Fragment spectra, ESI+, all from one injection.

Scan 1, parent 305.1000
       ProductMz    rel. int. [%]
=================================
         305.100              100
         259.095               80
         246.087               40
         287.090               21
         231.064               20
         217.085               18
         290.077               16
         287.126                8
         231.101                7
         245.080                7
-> Likely formula C16H16O6 ([M+H]+, ion C16H17O6+). Confidence 0.97. RT = 6.2 min.
Fragment ions: m/z 305.100 C16H17O6+ (precursor); m/z 290.077 C15H14O6+•; m/z 287.090 C16H15O5+ (H2O lost); m/z 259.095 C15H15O4+ (CH2O2 lost); m/z 246.087 C14H14O4+•; m/z 245.080 C14H13O4+ (C2H4O2 lost); m/z 231.101 C14H15O3+ (C2H2O3 lost); m/z 231.064 C13H11O4+ (C3H6O2 lost); m/z 217.085 C13H13O3+ (C3H4O3 lost)

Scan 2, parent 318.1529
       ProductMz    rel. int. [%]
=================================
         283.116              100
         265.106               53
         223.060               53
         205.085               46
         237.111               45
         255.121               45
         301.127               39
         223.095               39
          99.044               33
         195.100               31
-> Ion formula C14H24NO7+; adduct and structure open. May be an in-source fragment. Confidence 0.99. RT = 4.4 min.
Fragment ions: m/z 301.127 C14H21O7+ (NH3 lost); m/z 283.116 C14H19O6+ (H2O + NH3 lost); m/z 265.106 C14H17O5+ (2 H2O + NH3 lost); m/z 255.121 C13H19O5+ (CH5NO2 lost); m/z 237.111 C13H17O4+ (CH7NO3 lost); m/z 223.095 C12H15O4+ (C2H9NO3 lost); m/z 223.060 C11H11O5+ (C3H13NO2 lost); m/z 205.085 C12H13O3+ (C2H11NO4 lost); m/z 195.100 C11H15O3+ (C3H9NO4 lost); m/z 99.044 C5H7O2+

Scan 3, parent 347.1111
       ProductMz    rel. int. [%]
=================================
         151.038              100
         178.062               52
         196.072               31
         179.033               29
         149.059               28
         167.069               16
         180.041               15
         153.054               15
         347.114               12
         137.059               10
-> Likely formula C18H18O7 ([M+H]+, ion C18H19O7+). Confidence 0.91. RT = 5.8 min.
Ranked candidates for C18H18O7 [M+H]+: COc1cc(C(=O)C(CO)Oc2ccc(C=O)cc2OC)ccc1O (in silico), p=0.16; none of these, p=0.84
Fragment ions: m/z 347.114 C18H19O7+ (precursor); m/z 196.072 C10H12O4+•; m/z 180.041 C9H8O4+•; m/z 179.033 C9H7O4+ (C9H12O3 lost); m/z 178.062 C10H10O3+•; m/z 167.069 C9H11O3+ (C9H8O4 lost); m/z 153.054 C8H9O3+ (C10H10O4 lost); m/z 151.038 C8H7O3+ (C10H12O4 lost); m/z 149.059 C9H9O2+ (C9H10O5 lost); m/z 137.059 C8H9O2+

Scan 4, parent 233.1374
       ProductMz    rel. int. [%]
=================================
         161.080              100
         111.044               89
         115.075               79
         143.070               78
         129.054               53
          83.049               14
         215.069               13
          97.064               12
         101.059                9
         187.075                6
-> Likely formula C11H20O5 ([M+H]+, ion C11H21O5+). Confidence 0.99. RT = 5.6 min.
Ranked candidates for C11H20O5 [M+H]+: 6-O-(4-hydroxybutyl) 1-O-methyl hexanedioate, COC(=O)CCCCC(=O)OCCCCO, p=0.26; 7-(4-hydroxybutoxy)-7-oxoheptanoic acid, O=C(O)CCCCCC(=O)OCCCCO, p=0.16; neopentyl glycol adipate, CC(C)(CO)COC(=O)CCCCC(=O)O, p=0.03; none of these, p=0.55
Fragment ions: m/z 161.080 C7H13O4+ (C4H8O lost); m/z 143.070 C7H11O3+ (C4H10O2 lost); m/z 129.054 C6H9O3+ (C5H12O2 lost); m/z 115.075 C6H11O2+ (C5H10O3 lost); m/z 111.044 C6H7O2+ (C5H14O3 lost); m/z 101.059 C5H9O2+ (C6H12O3 lost); m/z 97.064 C6H9O+ (C5H12O4 lost); m/z 83.049 C5H7O+ (C6H14O4 lost)

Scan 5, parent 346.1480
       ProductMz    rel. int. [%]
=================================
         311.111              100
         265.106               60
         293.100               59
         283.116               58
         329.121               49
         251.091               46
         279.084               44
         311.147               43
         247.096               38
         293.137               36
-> Likely formula C15H20O8 ([M+NH4]+, ion C15H24NO8+). Confidence 0.96. RT = 4.4 min.
Fragment ions: m/z 329.121 C15H21O8+ (NH3 lost); m/z 311.111 C15H19O7+ (H2O + NH3 lost); m/z 293.100 C15H17O6+ (2 H2O + NH3 lost); m/z 283.116 C14H19O6+ (CH5NO2 lost); m/z 279.084 C14H15O6+ (CH9NO2 lost); m/z 265.106 C14H17O5+ (CH7NO3 lost); m/z 251.091 C13H15O5+ (C2H9NO3 lost); m/z 247.096 C14H15O4+ (CH9NO4 lost)

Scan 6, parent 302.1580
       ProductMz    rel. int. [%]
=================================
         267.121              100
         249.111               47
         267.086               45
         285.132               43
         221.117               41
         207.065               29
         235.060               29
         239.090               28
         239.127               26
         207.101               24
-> Likely formula C14H20O6 ([M+NH4]+, ion C14H24NO6+). Confidence 0.98. RT = 4.3 min.
Fragment ions: m/z 285.132 C14H21O6+ (NH3 lost); m/z 267.121 C14H19O5+ (H2O + NH3 lost); m/z 249.111 C14H17O4+ (2 H2O + NH3 lost); m/z 239.127 C13H19O4+ (CH5NO2 lost); m/z 239.090 C12H15O5+ (C2H9NO lost); m/z 221.117 C13H17O3+ (CH7NO3 lost); m/z 207.101 C12H15O3+ (C2H9NO3 lost); m/z 207.065 C11H11O4+ (C3H13NO2 lost)

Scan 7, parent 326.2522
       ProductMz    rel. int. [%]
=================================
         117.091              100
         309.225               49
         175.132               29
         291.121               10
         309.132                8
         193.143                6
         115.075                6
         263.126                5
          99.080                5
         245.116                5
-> Likely formula C15H32O6 ([M+NH4]+, ion C15H36NO6+). Class: Organooxygen compounds. Confidence 0.99. RT = 5.4 min.
Fragment ions: m/z 309.225 C15H33O6+ (NH3 lost); m/z 193.143 C9H21O4+ (C6H15NO2 lost); m/z 175.132 C9H19O3+ (C6H17NO3 lost); m/z 117.091 C6H13O2+; m/z 115.075 C6H11O2+; m/z 99.080 C6H11O+

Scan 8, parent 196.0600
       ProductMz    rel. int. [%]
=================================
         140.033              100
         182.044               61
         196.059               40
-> Likely formula C9H9NO4 ([M+H]+, ion C9H10NO4+). Confidence 0.99. RT = 4.5 min.
Ranked candidates for C9H9NO4 [M+H]+: COC(=O)c1cccc(C(=O)OC)n1, p=0.37; none of these, p=0.63
Fragment ions: m/z 196.059 C9H10NO4+ (precursor); m/z 182.044 C8H8NO4+ (CH2 lost); m/z 140.033 C6H6NO3+ (C3H4O lost)

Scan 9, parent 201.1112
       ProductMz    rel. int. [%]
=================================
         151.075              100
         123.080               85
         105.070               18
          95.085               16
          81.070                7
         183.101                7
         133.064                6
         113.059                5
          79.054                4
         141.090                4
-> Ion formula C10H17O4+; adduct and structure open. Confidence 1.00. RT = 5.7 min.
Fragment ions: m/z 183.101 C10H15O3+ (H2O lost); m/z 151.075 C9H11O2+ (CH6O2 lost); m/z 141.090 C8H13O2+ (C2H4O2 lost); m/z 133.064 C9H9O+ (CH8O3 lost); m/z 123.080 C8H11O+ (C2H6O3 lost); m/z 113.059 C6H9O2+ (C4H8O2 lost); m/z 105.070 C8H9+ (C2H8O4 lost); m/z 95.085 C7H11+ (C3H6O4 lost); m/z 81.070 C6H9+ (C4H8O4 lost); m/z 79.054 C6H7+ (C4H10O4 lost)

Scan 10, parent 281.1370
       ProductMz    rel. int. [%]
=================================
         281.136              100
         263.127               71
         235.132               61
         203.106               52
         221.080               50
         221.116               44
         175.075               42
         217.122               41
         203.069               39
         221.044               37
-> Ion formula C15H21O5+; adduct and structure open. Confidence 1.00. RT = 5.6 min.
Fragment ions: m/z 281.136 C15H21O5+ (precursor); m/z 263.127 C15H19O4+ (H2O lost); m/z 235.132 C14H19O3+ (CH2O2 lost); m/z 221.116 C13H17O3+ (C2H4O2 lost); m/z 221.080 C12H13O4+ (C3H8O lost); m/z 217.122 C14H17O2+ (CH2O2 + H2O lost); m/z 203.106 C13H15O2+ (C2H6O3 lost); m/z 203.069 C12H11O3+ (C3H10O2 lost); m/z 175.075 C11H11O2+ (C4H10O3 lost)

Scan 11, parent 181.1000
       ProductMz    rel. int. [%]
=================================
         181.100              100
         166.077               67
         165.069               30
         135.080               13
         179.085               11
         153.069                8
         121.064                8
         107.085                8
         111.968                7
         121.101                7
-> Ion formula C14H13+; adduct and structure open. Confidence 1.00. RT = 4.7 min.
Fragment ions: m/z 181.100 C14H13+ (precursor); m/z 166.077 C13H10+•; m/z 165.069 C13H9+ (CH4 lost); m/z 153.069 C12H9+ (C2H4 lost)

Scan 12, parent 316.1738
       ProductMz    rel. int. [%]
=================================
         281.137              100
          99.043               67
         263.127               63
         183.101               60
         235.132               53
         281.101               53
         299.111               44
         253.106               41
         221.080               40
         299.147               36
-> Likely formula C15H22O6 ([M+NH4]+, ion C15H26NO6+). Confidence 0.90. RT = 4.9 min.
Fragment ions: m/z 299.147 C15H23O6+ (NH3 lost); m/z 281.137 C15H21O5+ (H2O + NH3 lost); m/z 263.127 C15H19O4+ (2 H2O + NH3 lost); m/z 253.106 C13H17O5+ (C2H9NO lost); m/z 235.132 C14H19O3+ (CH7NO3 lost); m/z 221.080 C12H13O4+ (C3H13NO2 lost); m/z 183.101 C10H15O3+ (C5H11NO3 lost); m/z 99.043 C5H7O2+

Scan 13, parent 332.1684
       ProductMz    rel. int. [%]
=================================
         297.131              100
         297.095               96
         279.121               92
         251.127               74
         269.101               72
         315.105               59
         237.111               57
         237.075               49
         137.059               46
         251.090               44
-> Likely formula C15H22O7 ([M+NH4]+, ion C15H26NO7+). Confidence 0.97. RT = 4.5 min.
Fragment ions: m/z 297.131 C15H21O6+ (H2O + NH3 lost); m/z 279.121 C15H19O5+ (2 H2O + NH3 lost); m/z 269.101 C13H17O6+ (C2H9NO lost); m/z 251.127 C14H19O4+ (CH7NO3 lost); m/z 251.090 C13H15O5+ (C2H11NO2 lost); m/z 237.111 C13H17O4+ (C2H9NO3 lost); m/z 237.075 C12H13O5+ (C3H13NO2 lost); m/z 137.059 C8H9O2+ (C7H17NO5 lost)

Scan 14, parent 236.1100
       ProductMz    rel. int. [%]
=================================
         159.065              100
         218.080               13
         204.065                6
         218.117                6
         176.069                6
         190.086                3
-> Unassigned. RT = 4.3 min

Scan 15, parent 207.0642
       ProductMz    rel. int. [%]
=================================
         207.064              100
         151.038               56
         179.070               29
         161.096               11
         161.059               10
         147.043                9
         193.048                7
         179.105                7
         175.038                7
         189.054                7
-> Ion formula C11H11O4+; adduct and structure open. Confidence 1.00. RT = 5.8 min.
Fragment ions: m/z 207.064 C11H11O4+ (precursor); m/z 193.048 C10H9O4+ (CH2 lost); m/z 189.054 C11H9O3+ (H2O lost); m/z 179.070 C10H11O3+ (CO lost); m/z 175.038 C10H7O3+ (CH4O lost); m/z 161.059 C10H9O2+ (CH2O2 lost); m/z 151.038 C8H7O3+ (C3H4O lost); m/z 147.043 C9H7O2+ (C2H4O2 lost)

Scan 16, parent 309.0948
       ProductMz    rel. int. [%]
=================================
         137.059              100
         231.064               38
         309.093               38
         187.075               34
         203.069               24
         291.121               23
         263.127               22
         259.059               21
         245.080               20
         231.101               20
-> Ion formula C15H17O7+; adduct and structure open. Confidence 0.98. RT = 4.6 min.
Fragment ions: m/z 309.093 C15H17O7+ (precursor); m/z 259.059 C14H11O5+ (CH6O2 lost); m/z 245.080 C14H13O4+ (CH2O2 + H2O lost); m/z 231.101 C14H15O3+ (CH2O4 lost); m/z 231.064 C13H11O4+ (C2H6O3 lost); m/z 203.069 C12H11O3+ (C3H6O4 lost); m/z 187.075 C12H11O2+ (C3H6O5 lost); m/z 137.059 C8H9O2+ (C7H8O5 lost)

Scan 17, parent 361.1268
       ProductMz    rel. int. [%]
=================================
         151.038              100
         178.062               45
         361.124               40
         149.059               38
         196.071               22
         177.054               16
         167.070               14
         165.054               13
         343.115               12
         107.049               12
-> Likely formula C19H20O7 ([M+H]+, ion C19H21O7+). Confidence 0.81. RT = 6.0 min.
Ranked candidates for C19H20O7 [M+H]+: COc1cc(C(=O)C(CO)Oc2ccc(C(C)=O)cc2OC)ccc1O (in silico), p=0.07; COc1cc(C(=O)C(CO)Oc2ccccc2OC)ccc1OC(C)=O, p=0.04; none of these, p=0.89
Fragment ions: m/z 361.124 C19H21O7+ (precursor); m/z 343.115 C19H19O6+ (H2O lost); m/z 196.071 C10H12O4+•; m/z 178.062 C10H10O3+•; m/z 177.054 C10H9O3+ (C9H12O4 lost); m/z 167.070 C9H11O3+ (C10H10O4 lost); m/z 165.054 C9H9O3+ (C10H12O4 lost); m/z 151.038 C8H7O3+; m/z 149.059 C9H9O2+; m/z 107.049 C7H7O+

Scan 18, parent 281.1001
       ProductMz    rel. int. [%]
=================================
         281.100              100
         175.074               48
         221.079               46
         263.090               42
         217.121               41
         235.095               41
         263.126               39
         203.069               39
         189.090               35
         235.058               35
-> Ion formula C14H17O6+; adduct and structure open. Confidence 0.94. RT = 4.6 min.
Fragment ions: m/z 281.100 C14H17O6+ (precursor); m/z 263.090 C14H15O5+ (H2O lost); m/z 235.095 C13H15O4+ (CH2O2 lost); m/z 235.058 C12H11O5+ (C2H6O lost); m/z 221.079 C12H13O4+ (C2H4O2 lost); m/z 203.069 C12H11O3+ (C2H6O3 lost); m/z 189.090 C12H13O2+ (C2H4O4 lost); m/z 175.074 C11H11O2+ (C3H6O4 lost)

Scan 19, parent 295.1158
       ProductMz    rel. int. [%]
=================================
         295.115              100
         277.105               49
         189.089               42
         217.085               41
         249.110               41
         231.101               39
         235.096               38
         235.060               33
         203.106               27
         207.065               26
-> Ion formula C15H19O6+; adduct and structure open. Confidence 0.99. RT = 4.9 min.
Fragment ions: m/z 295.115 C15H19O6+ (precursor); m/z 277.105 C15H17O5+ (H2O lost); m/z 249.110 C14H17O4+ (CH2O2 lost); m/z 235.096 C13H15O4+ (C2H4O2 lost); m/z 235.060 C12H11O5+ (C3H8O lost); m/z 231.101 C14H15O3+ (CH2O2 + H2O lost); m/z 217.085 C13H13O3+ (C2H6O3 lost); m/z 207.065 C11H11O4+ (C4H8O2 lost); m/z 203.106 C13H15O2+ (C2H4O4 lost); m/z 189.089 C12H13O2+ (C3H6O4 lost)

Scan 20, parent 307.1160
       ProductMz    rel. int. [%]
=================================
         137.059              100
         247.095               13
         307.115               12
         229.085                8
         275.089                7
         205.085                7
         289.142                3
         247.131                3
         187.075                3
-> Ion formula C16H19O6+; adduct and structure open. Confidence 0.97. RT = 6.2 min.
Fragment ions: m/z 307.115 C16H19O6+ (precursor); m/z 275.089 C15H15O5+ (CH4O lost); m/z 247.095 C14H15O4+ (C2H4O2 lost); m/z 229.085 C14H13O3+ (C2H6O3 lost); m/z 205.085 C12H13O3+ (C4H6O3 lost); m/z 137.059 C8H9O2+ (C8H10O4 lost)

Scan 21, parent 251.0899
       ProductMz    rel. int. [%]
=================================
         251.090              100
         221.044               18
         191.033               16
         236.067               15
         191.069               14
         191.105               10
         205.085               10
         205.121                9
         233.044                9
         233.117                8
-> Ion formula C13H15O5+; adduct and structure open. Confidence 1.00. RT = 4.8 min.
Fragment ions: m/z 251.090 C13H15O5+ (precursor); m/z 236.067 C12H12O5+•; m/z 221.044 C11H9O5+ (C2H6 lost); m/z 205.085 C12H13O3+ (CH2O2 lost); m/z 191.069 C11H11O3+ (C2H4O2 lost); m/z 191.033 C10H7O4+ (C3H8O lost)

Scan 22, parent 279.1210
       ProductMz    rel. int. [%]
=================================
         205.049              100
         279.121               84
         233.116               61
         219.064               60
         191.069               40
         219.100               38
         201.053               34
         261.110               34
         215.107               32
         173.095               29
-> Ion formula C15H19O5+; adduct and structure open. Confidence 1.00. RT = 5.3 min.
Fragment ions: m/z 279.121 C15H19O5+ (precursor); m/z 261.110 C15H17O4+ (H2O lost); m/z 233.116 C14H17O3+ (CH2O2 lost); m/z 219.100 C13H15O3+ (C2H4O2 lost); m/z 219.064 C12H11O4+ (C3H8O lost); m/z 205.049 C11H9O4+ (C4H10O lost); m/z 201.053 C12H9O3+ (C3H10O2 lost); m/z 191.069 C11H11O3+ (C4H8O2 lost); m/z 173.095 C12H13O+ (C3H6O4 lost)

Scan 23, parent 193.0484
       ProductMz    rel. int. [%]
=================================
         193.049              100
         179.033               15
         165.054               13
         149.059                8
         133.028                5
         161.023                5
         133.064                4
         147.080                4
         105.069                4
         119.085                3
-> Ion formula C10H9O4+; adduct and structure open. Confidence 1.00. RT = 4.8 min.
Fragment ions: m/z 193.049 C10H9O4+ (precursor); m/z 179.033 C9H7O4+ (CH2 lost); m/z 165.054 C9H9O3+ (CO lost); m/z 161.023 C9H5O3+ (CH4O lost); m/z 149.059 C9H9O2+ (CO2 lost); m/z 133.028 C8H5O2+ (C2H4O2 lost); m/z 105.069 C8H9+ (C2O4 lost)

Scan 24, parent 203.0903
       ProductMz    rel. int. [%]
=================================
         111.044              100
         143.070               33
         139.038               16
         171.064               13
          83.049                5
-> Likely formula C9H14O5 ([M+H]+, ion C9H15O5+). Confidence 0.98. RT = 4.5 min.
Ranked candidates for C9H14O5 [M+H]+: dimethyl 4-oxoheptanedioate, COC(=O)CCC(=O)CCC(=O)OC, p=0.13; none of these, p=0.87
Fragment ions: m/z 171.064 C8H11O4+ (CH4O lost); m/z 143.070 C7H11O3+ (C2H4O2 lost); m/z 139.038 C7H7O3+ (C2H8O2 lost); m/z 111.044 C6H7O2+ (C3H8O3 lost); m/z 83.049 C5H7O+ (C4H8O4 lost)

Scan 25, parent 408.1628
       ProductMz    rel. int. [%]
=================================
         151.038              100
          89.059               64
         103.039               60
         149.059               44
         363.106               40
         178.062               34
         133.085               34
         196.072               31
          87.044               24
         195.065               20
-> Likely formula C20H22O8 ([M+NH4]+, ion C20H26NO8+). Confidence 0.91. RT = 5.1 min.
Fragment ions: m/z 363.106 C18H19O8+ (C2H7N lost); m/z 196.072 C10H12O4+•; m/z 195.065 C10H11O4+; m/z 178.062 C10H10O3+•; m/z 151.038 C8H7O3+; m/z 149.059 C9H9O2+; m/z 133.085 C6H13O3+; m/z 103.039 C4H7O3+; m/z 89.059 C4H9O2+; m/z 87.044 C4H7O2+

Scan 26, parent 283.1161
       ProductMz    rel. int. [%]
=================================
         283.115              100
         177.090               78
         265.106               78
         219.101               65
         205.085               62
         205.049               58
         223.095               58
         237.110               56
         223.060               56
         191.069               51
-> Ion formula C14H19O6+; adduct and structure open. Confidence 0.99. RT = 4.3 min.
Fragment ions: m/z 283.115 C14H19O6+ (precursor); m/z 265.106 C14H17O5+ (H2O lost); m/z 237.110 C13H17O4+ (CH2O2 lost); m/z 223.095 C12H15O4+ (C2H4O2 lost); m/z 219.101 C13H15O3+ (CH2O2 + H2O lost); m/z 205.085 C12H13O3+ (C2H6O3 lost); m/z 205.049 C11H9O4+ (C3H10O2 lost); m/z 191.069 C11H11O3+ (C3H8O3 lost); m/z 177.090 C11H13O2+ (C3H6O4 lost)

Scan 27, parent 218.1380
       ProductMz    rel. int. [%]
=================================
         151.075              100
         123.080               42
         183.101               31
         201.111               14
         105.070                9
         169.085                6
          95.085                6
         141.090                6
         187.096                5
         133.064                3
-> Ion formula C10H20NO4+; adduct and structure open. Confidence 1.00. RT = 5.7 min.
Fragment ions: m/z 201.111 C10H17O4+ (NH3 lost); m/z 187.096 C9H15O4+ (CH5N lost); m/z 183.101 C10H15O3+ (H2O + NH3 lost); m/z 169.085 C9H13O3+ (CH7NO lost); m/z 151.075 C9H11O2+ (CH9NO2 lost); m/z 141.090 C8H13O2+ (C2H7NO2 lost); m/z 123.080 C8H11O+ (C2H9NO3 lost); m/z 105.070 C8H9+ (C2H11NO4 lost); m/z 95.085 C7H11+ (C3H9NO4 lost)

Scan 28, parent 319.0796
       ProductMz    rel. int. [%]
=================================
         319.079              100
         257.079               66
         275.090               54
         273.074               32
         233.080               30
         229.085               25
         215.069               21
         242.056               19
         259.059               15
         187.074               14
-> Likely formula C16H14O7 ([M+H]+, ion C16H15O7+). Confidence 0.84. RT = 5.0 min.
Ranked candidates for C16H14O7 [M+H]+: Isopyrenulin, COc1cc(O)c2c3c(c(C)cc(C(=O)O)c13)C(OC)OC2=O, p=0.15; none of these, p=0.85
Fragment ions: m/z 319.079 C16H15O7+ (precursor); m/z 275.090 C15H15O5+ (CO2 lost); m/z 273.074 C15H13O5+ (CH2O2 lost); m/z 259.059 C14H11O5+ (C2H4O2 lost); m/z 257.079 C15H13O4+ (CH2O3 lost); m/z 242.056 C14H10O4+•; m/z 233.080 C13H13O4+ (C3H2O3 lost); m/z 229.085 C14H13O3+ (C2H2O4 lost); m/z 215.069 C13H11O3+ (C3H4O4 lost); m/z 187.074 C12H11O2+ (C4H4O5 lost)

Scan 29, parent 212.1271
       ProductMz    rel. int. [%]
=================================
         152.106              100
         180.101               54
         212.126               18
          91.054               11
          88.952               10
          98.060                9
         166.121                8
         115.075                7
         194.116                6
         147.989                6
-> Ion formula C11H18NO3+; adduct and structure open. Confidence 1.00. RT = 4.8 min.
Fragment ions: m/z 212.126 C11H18NO3+ (precursor); m/z 194.116 C11H16NO2+ (H2O lost); m/z 180.101 C10H14NO2+ (CH4O lost); m/z 166.121 C10H16NO+ (CH2O2 lost); m/z 152.106 C9H14NO+ (C2H4O2 lost); m/z 115.075 C6H11O2+ (C5H7NO lost); m/z 98.060 C5H8NO+ (C6H10O2 lost); m/z 91.054 C7H7+ (C4H11NO3 lost)

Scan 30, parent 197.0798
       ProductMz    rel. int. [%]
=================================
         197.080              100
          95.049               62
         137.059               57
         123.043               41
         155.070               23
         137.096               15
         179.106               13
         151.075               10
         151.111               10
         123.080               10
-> Ion formula C10H13O4+; adduct and structure open. Confidence 0.99. RT = 5.4 min.
Fragment ions: m/z 197.080 C10H13O4+ (precursor); m/z 155.070 C8H11O3+ (C2H2O lost); m/z 151.075 C9H11O2+ (CH2O2 lost); m/z 137.059 C8H9O2+ (C2H4O2 lost); m/z 123.080 C8H11O+ (C2H2O3 lost); m/z 123.043 C7H7O2+ (C3H6O2 lost); m/z 95.049 C6H7O+ (C4H6O3 lost)

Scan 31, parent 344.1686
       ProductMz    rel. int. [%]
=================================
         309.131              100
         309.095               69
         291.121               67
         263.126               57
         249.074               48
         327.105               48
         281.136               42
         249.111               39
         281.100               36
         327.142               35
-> Likely formula C16H22O7 ([M+NH4]+, ion C16H26NO7+). Confidence 0.96. RT = 4.6 min.
Fragment ions: m/z 327.142 C16H23O7+ (NH3 lost); m/z 309.131 C16H21O6+ (H2O + NH3 lost); m/z 291.121 C16H19O5+ (2 H2O + NH3 lost); m/z 281.136 C15H21O5+ (CH5NO2 lost); m/z 281.100 C14H17O6+ (C2H9NO lost); m/z 263.126 C15H19O4+ (CH7NO3 lost); m/z 249.111 C14H17O4+ (C2H9NO3 lost); m/z 249.074 C13H13O5+ (C3H13NO2 lost)

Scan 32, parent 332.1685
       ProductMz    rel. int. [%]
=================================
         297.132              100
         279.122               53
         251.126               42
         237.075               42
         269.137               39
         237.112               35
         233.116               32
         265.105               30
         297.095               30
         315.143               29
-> Likely formula C15H22O7 ([M+NH4]+, ion C15H26NO7+). Confidence 0.96. RT = 5.3 min.
Fragment ions: m/z 315.143 C15H23O7+ (NH3 lost); m/z 297.132 C15H21O6+ (H2O + NH3 lost); m/z 279.122 C15H19O5+ (2 H2O + NH3 lost); m/z 269.137 C14H21O5+ (CH5NO2 lost); m/z 265.105 C14H17O5+ (CH9NO2 lost); m/z 251.126 C14H19O4+ (CH7NO3 lost); m/z 237.112 C13H17O4+ (C2H9NO3 lost); m/z 237.075 C12H13O5+ (C3H13NO2 lost); m/z 233.116 C14H17O3+ (CH9NO4 lost)

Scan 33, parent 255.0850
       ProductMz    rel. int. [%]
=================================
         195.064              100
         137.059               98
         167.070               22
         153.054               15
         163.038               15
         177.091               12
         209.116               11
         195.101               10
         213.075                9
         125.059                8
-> Likely formula C12H14O6 ([M+H]+, ion C12H15O6+). Confidence 0.84. RT = 5.4 min.
Fragment ions: m/z 213.075 C10H13O5+ (C2H2O lost); m/z 195.064 C10H11O4+ (C2H4O2 lost); m/z 177.091 C11H13O2+ (CH2O4 lost); m/z 167.070 C9H11O3+ (C3H4O3 lost); m/z 163.038 C9H7O3+ (C3H8O3 lost); m/z 153.054 C8H9O3+ (C4H6O3 lost); m/z 137.059 C8H9O2+ (C4H6O4 lost); m/z 125.059 C7H9O2+ (C5H6O4 lost)

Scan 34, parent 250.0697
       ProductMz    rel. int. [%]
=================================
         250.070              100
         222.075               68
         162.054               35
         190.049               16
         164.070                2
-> Ion formula C12H12NO5+; adduct and structure open. Confidence 0.96. RT = 5.2 min.
Fragment ions: m/z 250.070 C12H12NO5+ (precursor); m/z 222.075 C11H12NO4+ (CO lost); m/z 190.049 C10H8NO3+ (C2H4O2 lost); m/z 162.054 C9H8NO2+ (C3H4O3 lost)

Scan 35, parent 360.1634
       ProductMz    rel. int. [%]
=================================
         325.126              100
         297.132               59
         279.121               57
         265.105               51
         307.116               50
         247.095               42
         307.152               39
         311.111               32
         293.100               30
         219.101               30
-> Likely formula C16H22O8 ([M+NH4]+, ion C16H26NO8+). Confidence 0.97. RT = 4.8 min.
Fragment ions: m/z 325.126 C16H21O7+ (H2O + NH3 lost); m/z 311.111 C15H19O7+ (CH7NO lost); m/z 307.116 C16H19O6+ (2 H2O + NH3 lost); m/z 297.132 C15H21O6+ (CH5NO2 lost); m/z 293.100 C15H17O6+ (CH9NO2 lost); m/z 279.121 C15H19O5+ (CH7NO3 lost); m/z 265.105 C14H17O5+ (C2H9NO3 lost); m/z 247.095 C14H15O4+ (C2H11NO4 lost); m/z 219.101 C13H15O3+ (C3H11NO5 lost)

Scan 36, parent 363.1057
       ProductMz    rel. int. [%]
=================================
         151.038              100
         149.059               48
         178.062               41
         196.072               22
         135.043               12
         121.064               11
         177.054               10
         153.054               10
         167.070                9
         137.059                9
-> Likely formula C18H18O8 ([M+H]+, ion C18H19O8+). Confidence 0.88. RT = 5.0 min.
Ranked candidates for C18H18O8 [M+H]+: COc1cc(C(=O)C(CO)Oc2ccc(C(=O)O)cc2OC)ccc1O (in silico), p=0.18; none of these, p=0.82
Fragment ions: m/z 196.072 C10H12O4+•; m/z 178.062 C10H10O3+•; m/z 177.054 C10H9O3+ (C8H10O5 lost); m/z 167.070 C9H11O3+ (C9H8O5 lost); m/z 153.054 C8H9O3+; m/z 151.038 C8H7O3+; m/z 149.059 C9H9O2+; m/z 137.059 C8H9O2+; m/z 135.043 C8H7O2+; m/z 121.064 C8H9O+

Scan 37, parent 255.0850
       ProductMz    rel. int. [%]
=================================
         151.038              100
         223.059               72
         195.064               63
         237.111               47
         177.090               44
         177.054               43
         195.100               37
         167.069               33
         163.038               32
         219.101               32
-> Likely formula C12H14O6 ([M+H]+, ion C12H15O6+). Confidence 0.84. RT = 4.3 min.
Fragment ions: m/z 223.059 C11H11O5+ (CH4O lost); m/z 195.064 C10H11O4+ (C2H4O2 lost); m/z 177.090 C11H13O2+ (CH2O4 lost); m/z 177.054 C10H9O3+ (C2H6O3 lost); m/z 167.069 C9H11O3+ (C3H4O3 lost); m/z 163.038 C9H7O3+ (C3H8O3 lost); m/z 151.038 C8H7O3+ (C4H8O3 lost)

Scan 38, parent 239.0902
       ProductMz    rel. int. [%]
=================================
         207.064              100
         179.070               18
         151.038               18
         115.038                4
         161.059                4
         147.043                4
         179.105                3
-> Likely formula C12H14O5 ([M+H]+, ion C12H15O5+). Confidence 0.99. RT = 5.8 min.
Fragment ions: m/z 207.064 C11H11O4+ (CH4O lost); m/z 179.070 C10H11O3+ (C2H4O2 lost); m/z 161.059 C10H9O2+ (C2H6O3 lost); m/z 151.038 C8H7O3+ (C4H8O2 lost); m/z 115.038 C5H7O3+ (C7H8O2 lost)

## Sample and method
Source given for the study: environmental samples
Acquired on: Q Exactive
Preparation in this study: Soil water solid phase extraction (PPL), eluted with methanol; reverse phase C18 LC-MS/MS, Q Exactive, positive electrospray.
Extract: solid phase extraction (PPL), methanol
Method: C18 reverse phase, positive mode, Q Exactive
Material: soil dissolved organic matter
Dataset: Soil DOM
